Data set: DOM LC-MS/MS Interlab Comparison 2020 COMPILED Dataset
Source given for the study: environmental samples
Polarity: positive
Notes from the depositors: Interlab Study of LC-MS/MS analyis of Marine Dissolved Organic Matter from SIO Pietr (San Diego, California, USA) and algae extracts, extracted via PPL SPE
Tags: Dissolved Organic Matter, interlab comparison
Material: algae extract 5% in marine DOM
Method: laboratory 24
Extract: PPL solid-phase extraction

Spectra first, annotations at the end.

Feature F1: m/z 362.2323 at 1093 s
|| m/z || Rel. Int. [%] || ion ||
|| 91.0543 || 5 || C7H7+ ||
|| 129.0698 || 6 || C10H9+ ||
|| 133.0648 || 6 || C9H9O+ ||
|| 174.0915 || 37 || C11H12NO+ ||
|| 175.0753 || 5 || C11H11O2+ ||
|| 192.1019 || 100 || C11H14NO2+ ||
|| 210.1125 || 71 || C11H16NO3+ ||
|| 330.1767 || 6 ||  ||
|| 344.2212 || 16 || C21H30NO3+ ||
|| 362.2323 || 57 || precursor ||
Feature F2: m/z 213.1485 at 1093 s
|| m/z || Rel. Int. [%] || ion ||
|| 69.0700 || 28 || C5H9+ ||
|| 95.0856 || 34 || C7H11+ ||
|| 107.0856 || 28 || C8H11+ ||
|| 121.1013 || 59 || C9H13+ ||
|| 135.1169 || 100 || C10H15+ ||
|| 153.1275 || 58 || C10H17O+ ||
|| 163.1118 || 41 || C11H15O+ ||
|| 181.1225 || 82 || C11H17O2+ ||
|| 195.1381 || 46 || C12H19O2+ ||
|| 213.1483 || 51 || precursor ||
Feature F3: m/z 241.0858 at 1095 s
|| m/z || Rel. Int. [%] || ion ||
|| 111.0441 || 4 ||  ||
|| 153.1275 || 4 ||  ||
|| 163.1118 || 6 ||  ||
|| 181.0859 || 11 ||  ||
|| 181.1224 || 7 ||  ||
|| 191.1068 || 6 ||  ||
|| 209.0598 || 100 || C14H9O2+ ||
|| 209.0803 || 13 ||  ||
|| 209.1172 || 4 ||  ||
|| 227.1278 || 5 ||  ||

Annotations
F1 (362.2323): Ion C21H32NO4+, likely [M+H]+ of C21H31NO4; structure open.
F2 (213.1485): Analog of Methyl jasmonate (CCC=CCC1C(=O)CCC1CC(=O)OC); mass difference -12.0000, -C. That gives C12H20O3 ([M+H]+). The formula is firmer than the structure.
F3 (241.0858): Ion C15H13O3+, likely [M+H]+ of C15H12O3; structure open. Confidence 0.96.
